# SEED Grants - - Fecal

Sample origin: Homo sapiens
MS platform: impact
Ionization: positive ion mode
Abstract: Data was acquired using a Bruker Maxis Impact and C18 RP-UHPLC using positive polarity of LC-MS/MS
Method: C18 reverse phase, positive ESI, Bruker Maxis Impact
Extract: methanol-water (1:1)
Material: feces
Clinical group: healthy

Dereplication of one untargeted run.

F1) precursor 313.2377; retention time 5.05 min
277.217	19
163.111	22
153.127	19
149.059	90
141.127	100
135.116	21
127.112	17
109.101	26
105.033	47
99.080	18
Ion formula probably C18H33O4+.
Annotated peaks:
  277.217 C18H29O2+
  163.111 C11H15O+
  153.127 C10H17O+
  149.059 C9H9O2+
  141.127 C9H17O+
  135.116 C10H15+
  127.112 C8H15O+
  109.101 C8H13+
  105.033 C7H5O+
  99.080 C6H11O+

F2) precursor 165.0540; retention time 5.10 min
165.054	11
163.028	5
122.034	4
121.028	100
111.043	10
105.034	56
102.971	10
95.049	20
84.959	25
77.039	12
The ion is C9H9O3+.
Annotated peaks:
  165.054 C9H9O3+ (precursor)
  121.028 C7H5O2+
  111.043 C6H7O2+
  105.034 C7H5O+
  95.049 C6H7O+
  77.039 C6H5+

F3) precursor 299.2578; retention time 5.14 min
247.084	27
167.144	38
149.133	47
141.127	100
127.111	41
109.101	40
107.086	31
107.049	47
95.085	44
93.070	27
The ion is C18H35O3+.
Annotated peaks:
  167.144 C11H19O+
  149.133 C11H17+
  141.127 C9H17O+
  127.111 C8H15O+
  109.101 C8H13+
  107.086 C8H11+
  107.049 C7H7O+
  95.085 C7H11+
  93.070 C7H9+

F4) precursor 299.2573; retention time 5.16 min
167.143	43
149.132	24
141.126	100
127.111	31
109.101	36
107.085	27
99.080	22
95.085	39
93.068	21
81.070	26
The ion is C18H35O3+.
Annotated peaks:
  167.143 C11H19O+
  149.132 C11H17+
  141.126 C9H17O+
  127.111 C8H15O+
  109.101 C8H13+
  107.085 C8H11+
  99.080 C6H11O+
  95.085 C7H11+
  93.068 C7H9+
  81.070 C6H9+

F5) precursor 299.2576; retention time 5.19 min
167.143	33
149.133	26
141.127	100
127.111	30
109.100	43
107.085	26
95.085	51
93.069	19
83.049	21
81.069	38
C18H35O3+; most likely C18H34O3 as [M+H]+. No structure assigned. Class: Fatty Acyls.
Annotated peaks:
  167.143 C11H19O+
  149.133 C11H17+
  141.127 C9H17O+
  127.111 C8H15O+
  109.100 C8H13+
  107.085 C8H11+
  95.085 C7H11+
  93.069 C7H9+
  83.049 C5H7O+
  81.069 C6H9+
Chance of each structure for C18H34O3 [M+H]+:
  35% 10-Oxooctadecanoic acid, CCCCCCCCC(=O)CCCCCCCCC(=O)O
  65% none of these

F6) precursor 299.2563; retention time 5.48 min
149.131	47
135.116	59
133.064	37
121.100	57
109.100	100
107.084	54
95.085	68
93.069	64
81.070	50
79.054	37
The ion is C18H35O3+.
Annotated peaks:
  149.131 C11H17+
  135.116 C10H15+
  121.100 C9H13+
  109.100 C8H13+
  107.084 C8H11+
  95.085 C7H11+
  93.069 C7H9+
  81.070 C6H9+
  79.054 C6H7+

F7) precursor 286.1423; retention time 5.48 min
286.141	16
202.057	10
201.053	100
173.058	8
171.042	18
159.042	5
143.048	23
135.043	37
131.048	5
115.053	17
[M+H]+, C17H19NO3, O=C(C=CC=Cc1ccc2c(c1)OCO2)N1CCCCC1, Piperine [level 2].
Annotated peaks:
  286.141 C17H20NO3+ (precursor)
  201.053 C12H9O3+
  173.058 C11H9O2+
  171.042 C11H7O2+
  159.042 C10H7O2+
  143.048 C10H7O+
  135.043 C8H7O2+
  115.053 C9H7+

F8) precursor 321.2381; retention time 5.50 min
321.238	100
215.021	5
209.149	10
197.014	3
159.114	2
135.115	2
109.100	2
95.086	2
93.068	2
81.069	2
The ion is C18H34NaO3+. This ion alone may not settle the call.
Annotated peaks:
  321.238 C18H34NaO3+ (precursor)
  209.149 C11H22NaO2+
  95.086 C7H11+
  81.069 C6H9+

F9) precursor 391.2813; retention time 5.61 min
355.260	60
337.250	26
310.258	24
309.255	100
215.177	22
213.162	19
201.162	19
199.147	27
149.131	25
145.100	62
12-Ketolithocholic acid, C24H38O4, [M+H]+, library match (level 2). SMILES CC(CCC(=O)O)C1CCC2C3CCC4CC(O)CCC4(C)C3CC(=O)C12C Stereochemistry is not determined. (Lipids and lipid-like molecules > Steroids and steroid derivatives).
Annotated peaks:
  355.260 C24H35O2+
  337.250 C24H33O+
  309.255 C23H33+
  215.177 C16H23+
  213.162 C16H21+
  201.162 C15H21+
  199.147 C15H19+
  149.131 C11H17+
  145.100 C11H13+

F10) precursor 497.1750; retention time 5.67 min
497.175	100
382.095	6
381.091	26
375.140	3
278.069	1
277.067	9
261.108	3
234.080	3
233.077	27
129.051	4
C25H30NaO9+; most likely C25H30O9 as [M+Na]+. No structure assigned. Class: Benzene and substituted derivatives.
Annotated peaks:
  497.175 C25H30NaO9+ (precursor)
  381.091 C19H18NaO7+
  261.108 C13H18NaO4+
  233.077 C11H14NaO4+
  129.051 C4H10NaO3+
